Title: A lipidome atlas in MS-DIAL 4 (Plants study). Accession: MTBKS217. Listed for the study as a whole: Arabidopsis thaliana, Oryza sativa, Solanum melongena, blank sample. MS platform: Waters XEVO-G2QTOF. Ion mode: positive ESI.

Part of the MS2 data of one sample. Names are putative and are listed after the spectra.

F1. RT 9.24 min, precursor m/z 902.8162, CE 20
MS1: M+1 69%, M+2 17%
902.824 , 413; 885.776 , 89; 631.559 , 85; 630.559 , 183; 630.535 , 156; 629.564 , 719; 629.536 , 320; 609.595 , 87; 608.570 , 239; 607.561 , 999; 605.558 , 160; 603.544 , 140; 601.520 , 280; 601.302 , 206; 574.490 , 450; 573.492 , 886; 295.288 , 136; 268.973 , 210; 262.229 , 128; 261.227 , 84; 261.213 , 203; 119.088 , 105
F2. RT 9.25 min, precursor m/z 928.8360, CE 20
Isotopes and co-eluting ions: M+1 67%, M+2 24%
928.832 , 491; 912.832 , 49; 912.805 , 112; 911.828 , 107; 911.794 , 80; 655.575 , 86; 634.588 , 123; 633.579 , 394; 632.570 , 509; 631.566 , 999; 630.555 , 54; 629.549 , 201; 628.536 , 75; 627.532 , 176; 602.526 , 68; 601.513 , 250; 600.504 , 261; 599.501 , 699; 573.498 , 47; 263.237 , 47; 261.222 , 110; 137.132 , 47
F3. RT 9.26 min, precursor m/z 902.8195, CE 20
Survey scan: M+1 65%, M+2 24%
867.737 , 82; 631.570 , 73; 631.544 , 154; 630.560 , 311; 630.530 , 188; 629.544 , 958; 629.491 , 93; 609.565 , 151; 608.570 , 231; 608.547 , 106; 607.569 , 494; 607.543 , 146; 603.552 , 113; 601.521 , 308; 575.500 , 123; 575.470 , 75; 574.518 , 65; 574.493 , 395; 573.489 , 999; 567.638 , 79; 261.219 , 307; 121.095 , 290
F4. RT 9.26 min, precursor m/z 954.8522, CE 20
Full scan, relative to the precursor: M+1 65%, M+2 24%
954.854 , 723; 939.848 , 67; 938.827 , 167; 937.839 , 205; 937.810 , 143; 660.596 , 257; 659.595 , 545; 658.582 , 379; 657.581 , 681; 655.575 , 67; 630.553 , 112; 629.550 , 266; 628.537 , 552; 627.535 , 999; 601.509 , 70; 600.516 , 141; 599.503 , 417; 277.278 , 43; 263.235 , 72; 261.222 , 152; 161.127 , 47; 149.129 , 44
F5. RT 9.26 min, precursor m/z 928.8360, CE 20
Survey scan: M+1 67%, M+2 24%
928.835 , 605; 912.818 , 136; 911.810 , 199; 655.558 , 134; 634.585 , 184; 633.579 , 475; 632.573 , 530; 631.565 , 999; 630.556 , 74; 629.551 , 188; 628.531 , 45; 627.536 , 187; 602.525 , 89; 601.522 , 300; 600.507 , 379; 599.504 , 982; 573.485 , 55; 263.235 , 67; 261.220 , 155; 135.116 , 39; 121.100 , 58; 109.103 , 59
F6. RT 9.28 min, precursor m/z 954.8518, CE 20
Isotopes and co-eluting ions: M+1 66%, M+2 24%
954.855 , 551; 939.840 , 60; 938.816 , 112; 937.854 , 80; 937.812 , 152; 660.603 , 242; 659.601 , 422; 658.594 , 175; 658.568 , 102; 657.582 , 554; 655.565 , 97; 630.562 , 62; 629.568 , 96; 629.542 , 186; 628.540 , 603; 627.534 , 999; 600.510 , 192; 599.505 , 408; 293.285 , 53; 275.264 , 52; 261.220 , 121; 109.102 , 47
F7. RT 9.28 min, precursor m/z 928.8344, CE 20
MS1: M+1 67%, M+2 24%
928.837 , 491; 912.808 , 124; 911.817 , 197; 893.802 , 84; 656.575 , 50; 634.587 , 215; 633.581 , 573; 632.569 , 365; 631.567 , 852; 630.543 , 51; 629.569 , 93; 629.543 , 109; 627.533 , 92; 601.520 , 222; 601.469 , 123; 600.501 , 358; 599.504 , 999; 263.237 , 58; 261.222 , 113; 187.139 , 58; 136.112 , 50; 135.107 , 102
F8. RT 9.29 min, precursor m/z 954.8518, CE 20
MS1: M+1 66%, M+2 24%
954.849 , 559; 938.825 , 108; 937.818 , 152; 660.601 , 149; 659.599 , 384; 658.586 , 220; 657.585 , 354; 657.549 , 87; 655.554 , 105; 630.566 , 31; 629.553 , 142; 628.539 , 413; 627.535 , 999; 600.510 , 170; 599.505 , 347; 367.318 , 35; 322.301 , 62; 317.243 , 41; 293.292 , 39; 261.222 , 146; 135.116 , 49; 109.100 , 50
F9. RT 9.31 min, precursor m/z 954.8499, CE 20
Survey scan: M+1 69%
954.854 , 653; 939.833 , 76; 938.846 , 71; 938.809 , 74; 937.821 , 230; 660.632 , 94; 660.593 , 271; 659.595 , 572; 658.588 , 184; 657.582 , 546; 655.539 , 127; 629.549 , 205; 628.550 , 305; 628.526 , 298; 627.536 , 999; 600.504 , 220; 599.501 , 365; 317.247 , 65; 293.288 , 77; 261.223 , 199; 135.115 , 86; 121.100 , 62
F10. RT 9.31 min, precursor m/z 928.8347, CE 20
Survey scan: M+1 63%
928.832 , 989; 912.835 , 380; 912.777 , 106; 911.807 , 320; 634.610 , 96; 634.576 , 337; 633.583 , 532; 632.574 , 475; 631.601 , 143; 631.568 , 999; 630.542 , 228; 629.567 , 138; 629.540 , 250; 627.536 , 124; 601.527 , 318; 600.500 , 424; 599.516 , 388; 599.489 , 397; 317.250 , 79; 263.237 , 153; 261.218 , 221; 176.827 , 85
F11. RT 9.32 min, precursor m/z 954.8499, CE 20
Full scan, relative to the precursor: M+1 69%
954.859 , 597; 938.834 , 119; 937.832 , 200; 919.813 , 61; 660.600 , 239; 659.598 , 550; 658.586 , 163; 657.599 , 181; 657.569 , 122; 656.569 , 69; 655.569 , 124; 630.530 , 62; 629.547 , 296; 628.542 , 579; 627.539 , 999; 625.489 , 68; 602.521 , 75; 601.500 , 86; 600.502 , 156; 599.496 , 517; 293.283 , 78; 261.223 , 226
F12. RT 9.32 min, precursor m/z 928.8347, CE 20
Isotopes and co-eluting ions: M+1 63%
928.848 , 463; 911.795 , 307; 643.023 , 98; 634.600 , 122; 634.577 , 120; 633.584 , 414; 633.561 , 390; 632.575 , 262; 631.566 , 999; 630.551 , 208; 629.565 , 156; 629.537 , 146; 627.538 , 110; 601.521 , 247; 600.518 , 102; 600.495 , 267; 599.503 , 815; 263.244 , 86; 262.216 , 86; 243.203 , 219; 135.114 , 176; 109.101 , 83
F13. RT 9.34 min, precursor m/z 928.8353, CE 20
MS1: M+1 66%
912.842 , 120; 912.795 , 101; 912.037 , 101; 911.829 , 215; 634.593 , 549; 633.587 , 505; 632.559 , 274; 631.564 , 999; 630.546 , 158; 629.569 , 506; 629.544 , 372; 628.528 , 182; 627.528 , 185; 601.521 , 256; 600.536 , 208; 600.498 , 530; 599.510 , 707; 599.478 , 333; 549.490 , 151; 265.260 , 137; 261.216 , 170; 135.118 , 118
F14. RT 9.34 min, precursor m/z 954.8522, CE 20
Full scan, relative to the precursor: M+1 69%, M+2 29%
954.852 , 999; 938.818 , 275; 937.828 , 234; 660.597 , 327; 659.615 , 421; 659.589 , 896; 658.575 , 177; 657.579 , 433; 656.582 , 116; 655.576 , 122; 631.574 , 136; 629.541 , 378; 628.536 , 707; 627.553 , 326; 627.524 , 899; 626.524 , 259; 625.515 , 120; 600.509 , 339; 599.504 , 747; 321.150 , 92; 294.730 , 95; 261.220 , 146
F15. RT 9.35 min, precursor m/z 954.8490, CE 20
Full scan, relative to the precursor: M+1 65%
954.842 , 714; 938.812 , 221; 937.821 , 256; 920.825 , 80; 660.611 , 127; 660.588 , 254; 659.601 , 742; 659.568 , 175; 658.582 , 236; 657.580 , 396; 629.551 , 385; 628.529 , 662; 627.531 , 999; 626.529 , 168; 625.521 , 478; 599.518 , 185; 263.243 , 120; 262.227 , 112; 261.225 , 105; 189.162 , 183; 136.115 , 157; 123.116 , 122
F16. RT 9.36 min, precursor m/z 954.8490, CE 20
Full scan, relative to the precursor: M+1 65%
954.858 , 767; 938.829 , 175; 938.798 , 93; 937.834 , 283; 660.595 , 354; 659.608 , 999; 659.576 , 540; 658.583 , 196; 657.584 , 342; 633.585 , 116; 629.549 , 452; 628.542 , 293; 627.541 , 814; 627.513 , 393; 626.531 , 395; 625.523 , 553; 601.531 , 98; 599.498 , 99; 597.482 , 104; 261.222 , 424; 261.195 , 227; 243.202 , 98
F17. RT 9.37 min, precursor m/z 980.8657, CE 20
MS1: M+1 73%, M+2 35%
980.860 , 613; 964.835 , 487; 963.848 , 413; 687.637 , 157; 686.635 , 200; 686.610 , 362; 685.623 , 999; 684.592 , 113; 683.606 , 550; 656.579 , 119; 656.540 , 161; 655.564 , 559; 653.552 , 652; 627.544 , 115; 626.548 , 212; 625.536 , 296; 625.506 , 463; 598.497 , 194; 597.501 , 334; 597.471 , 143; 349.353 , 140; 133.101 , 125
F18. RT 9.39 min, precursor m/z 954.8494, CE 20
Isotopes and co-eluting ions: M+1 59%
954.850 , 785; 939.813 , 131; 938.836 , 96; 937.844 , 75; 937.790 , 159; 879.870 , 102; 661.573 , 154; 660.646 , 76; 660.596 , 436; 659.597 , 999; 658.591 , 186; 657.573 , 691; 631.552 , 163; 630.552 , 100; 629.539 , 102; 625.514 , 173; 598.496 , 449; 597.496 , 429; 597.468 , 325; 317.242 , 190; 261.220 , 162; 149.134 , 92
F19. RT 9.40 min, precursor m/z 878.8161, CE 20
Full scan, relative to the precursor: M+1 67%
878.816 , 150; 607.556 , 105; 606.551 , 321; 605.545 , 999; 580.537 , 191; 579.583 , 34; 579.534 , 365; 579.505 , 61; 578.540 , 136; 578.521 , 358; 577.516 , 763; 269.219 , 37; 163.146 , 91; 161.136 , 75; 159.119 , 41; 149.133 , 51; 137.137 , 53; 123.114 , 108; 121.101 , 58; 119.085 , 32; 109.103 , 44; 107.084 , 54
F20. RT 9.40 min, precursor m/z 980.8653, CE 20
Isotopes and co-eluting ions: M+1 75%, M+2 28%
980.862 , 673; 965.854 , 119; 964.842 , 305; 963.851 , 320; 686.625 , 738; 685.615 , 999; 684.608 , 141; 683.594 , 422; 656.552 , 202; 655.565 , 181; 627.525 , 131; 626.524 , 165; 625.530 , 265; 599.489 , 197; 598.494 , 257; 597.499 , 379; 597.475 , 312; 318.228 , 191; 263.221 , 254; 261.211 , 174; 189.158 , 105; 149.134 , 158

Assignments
F1 (902.8162): Composition C57H108NO6+; not identified further.
Annotated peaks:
  573.492 C37H65O4+
  601.520 C39H69O4+
  607.561 C39H75O4+
  609.595 C43H77O+
  902.824 precursor
F2 (928.8360): [M+NH4]+ of TG 56:4, C59H106O6 (rule-based lipid annotation). Only the total of carbons and double bonds is known.
Annotated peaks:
  137.132 C10H17+
  261.222 C18H29O+
  263.237 C18H31O+
  599.501 C39H67O4+
  601.513 C39H69O4+
  627.532 C41H71O4+
  629.549 C41H73O4+
  631.566 C41H75O4+
  633.579 C41H77O4+
  912.805 C58H106NO6+ loss of CH4
  928.832 precursor
F3 (902.8195): triacylglycerol; TG 54:3; C57H104O6; [M+NH4]+.
Annotated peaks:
  261.219 C18H29O+
  573.489 C37H65O4+
  574.518 C37H68NO3+
  575.470 C36H63O5+
  575.500 C37H67O4+
  601.521 C39H69O4+
  603.552 C36H75O6+
  607.569 C39H75O4+
  631.570 C41H75O4+
F4 (954.8522): Composition C61H112NO6+; not identified further.
Annotated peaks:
  261.222 C18H29O+
  263.235 C18H31O+
  599.503 C39H67O4+
  600.516 C35H70NO6+
  627.535 C41H71O4+
  629.550 C41H73O4+
  657.581 C43H77O4+
  659.595 C43H79O4+
  954.854 precursor
F5 (928.8360): [M+NH4]+ of TG 56:4, C59H106O6 (rule-based lipid annotation).
Annotated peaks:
  261.220 C18H29O+
  263.235 C18H31O+
  573.485 C37H65O4+
  599.504 C39H67O4+
  601.522 C39H69O4+
  627.536 C41H71O4+
  628.531 C40H70NO4+
  629.551 C41H73O4+
  631.565 C41H75O4+
  633.579 C41H77O4+
  911.810 C59H107O6+ loss of NH3
  928.835 precursor
F6 (954.8518): Level 3: TG 58:5 | C61H108O6 | [M+NH4]+.
Annotated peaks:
  109.102 C8H13+
  261.220 C18H29O+
  293.285 C20H37O+
  599.505 C39H67O4+
  627.534 C41H71O4+
  629.568 C38H77O6+
  630.562 C37H76NO6+
  655.565 C43H75O4+
  657.582 C43H77O4+
  658.594 C39H80NO6+
  659.601 C43H79O4+
  938.816 C60H108NO6+ loss of CH4
  954.855 precursor
F7 (928.8344): Composition C59H110NO6+; not identified further.
Annotated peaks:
  261.222 C18H29O+
  263.237 C18H31O+
  599.504 C39H67O4+
  600.501 C38H66NO4+
  601.520 C39H69O4+
  627.533 C41H71O4+
  629.569 C38H77O6+
  630.543 C40H72NO4+
  631.567 C41H75O4+
  633.581 C41H77O4+
  893.802 C59H105O5+ loss of H2O + NH3
  912.808 C58H106NO6+ loss of CH4
  928.837 precursor
F8 (954.8518): triacylglycerol; TG 58:5; C61H108O6; [M+NH4]+.
Annotated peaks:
  261.222 C18H29O+
  599.505 C39H67O4+
  627.535 C41H71O4+
  629.553 C41H73O4+
  657.549 C42H73O5+
  657.585 C43H77O4+
  659.599 C43H79O4+
  937.818 C61H109O6+ loss of NH3
  954.849 precursor
F9 (954.8499): Composition C61H112NO6+; not identified further.
Annotated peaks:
  261.223 C18H29O+
  317.247 C21H33O2+
  599.501 C39H67O4+
  627.536 C41H71O4+
  628.526 C40H70NO4+
  628.550 C37H74NO6+
  629.549 C41H73O4+
  657.582 C43H77O4+
  659.595 C43H79O4+
  660.593 C42H78NO4+
  660.632 C43H82NO3+
  937.821 C61H109O6+ loss of NH3
  938.809 C60H108NO6+ loss of CH4
  954.854 precursor
F10 (928.8347): Composition C59H110NO6+; not identified further.
Annotated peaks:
  263.237 C18H31O+
  600.500 C38H66NO4+
  627.536 C41H71O4+
  629.567 C38H77O6+
  630.542 C40H72NO4+
  631.568 C41H75O4+
  631.601 C42H79O3+
  633.583 C41H77O4+
  634.576 C40H76NO4+
  634.610 C41H80NO3+
  911.807 C59H107O6+ loss of NH3
  928.832 precursor
F11 (954.8499): Level 3: TG 58:5 | C61H108O6 | [M+NH4]+.
Annotated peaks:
  261.223 C18H29O+
  293.283 C20H37O+
  600.502 C38H66NO4+
  627.539 C41H71O4+
  655.569 C43H75O4+
  657.599 C40H81O6+
  659.598 C43H79O4+
  919.813 C61H107O5+ loss of H2O + NH3
  954.859 precursor
F12 (928.8347): Composition C59H110NO6+; not identified further.
Annotated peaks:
  109.101 C8H13+
  262.216 C17H28NO+
  599.503 C39H67O4+
  600.495 C38H66NO4+
  600.518 C35H70NO6+
  601.521 C39H69O4+
  627.538 C41H71O4+
  631.566 C41H75O4+
  633.584 C41H77O4+
  634.577 C40H76NO4+
F13 (928.8353): Composition C59H110NO6+; not identified further.
Annotated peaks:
  549.490 C35H65O4+
  600.498 C38H66NO4+
  600.536 C39H70NO3+
  601.521 C39H69O4+
  628.528 C40H70NO4+
  629.569 C38H77O6+
  631.564 C41H75O4+
  632.559 C40H74NO4+
  912.795 C58H106NO6+ loss of CH4
F14 (954.8522): Composition C61H112NO6+; not identified further.
Annotated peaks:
  261.220 C18H29O+
  599.504 C39H67O4+
  625.515 C41H69O4+
  627.553 C38H75O6+
  656.582 C39H78NO6+
  657.579 C43H77O4+
  658.575 C42H76NO4+
  659.615 C40H83O6+
  937.828 C61H109O6+ loss of NH3
  938.818 C60H108NO6+ loss of CH4
  954.852 precursor
F15 (954.8490): Composition C61H112NO6+; not identified further. Likely class: Glycerolipids.
Annotated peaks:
  123.116 C9H15+
  189.162 C14H21+
  625.521 C41H69O4+
  627.531 C41H71O4+
  628.529 C40H70NO4+
  629.551 C41H73O4+
  657.580 C43H77O4+
  659.601 C43H79O4+
  660.588 C42H78NO4+
  660.611 C39H82NO6+
  937.821 C61H109O6+ loss of NH3
  938.812 C60H108NO6+ loss of CH4
  954.842 precursor
F16 (954.8490): Level 4: C61H112NO6+.
Annotated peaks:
  261.222 C18H29O+
  597.482 C39H65O4+
  599.498 C39H67O4+
  625.523 C41H69O4+
  626.531 C37H72NO6+
  629.549 C41H73O4+
  657.584 C43H77O4+
  660.595 C42H78NO4+
  954.858 precursor
F17 (980.8657): Composition C63H114NO6+; not identified further.
Annotated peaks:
  133.101 C10H13+
  625.536 C38H73O6+
  626.548 C41H72NO3+
  653.552 C43H73O4+
  655.564 C43H75O4+
  656.579 C39H78NO6+
  684.592 C44H78NO4+
  686.610 C44H80NO4+
  964.835 C62H110NO6+ loss of CH4
  980.860 precursor
F18 (954.8494): Composition C61H112NO6+; not identified further.
Annotated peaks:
  149.134 C11H17+
  261.220 C18H29O+
  625.514 C41H69O4+
  659.597 C43H79O4+
  660.596 C42H78NO4+
  660.646 C47H82N+
  661.573 C42H77O5+
  954.850 precursor
F19 (878.8161): triacylglycerol; TG 52:1; C55H104O6; [M+NH4]+.
Annotated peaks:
  149.133 C11H17+
  577.516 C37H69O4+
  579.534 C37H71O4+
  605.545 C39H73O4+
  878.816 precursor
F20 (980.8653): Composition C63H114NO6+; not identified further.
Annotated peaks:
  263.221 C14H31O4+
  318.228 C16H32NO5+
  655.565 C43H75O4+
  683.594 C45H79O4+
  684.608 C41H82NO6+
  685.615 C45H81O4+
  686.625 C41H84NO6+
  980.862 precursor
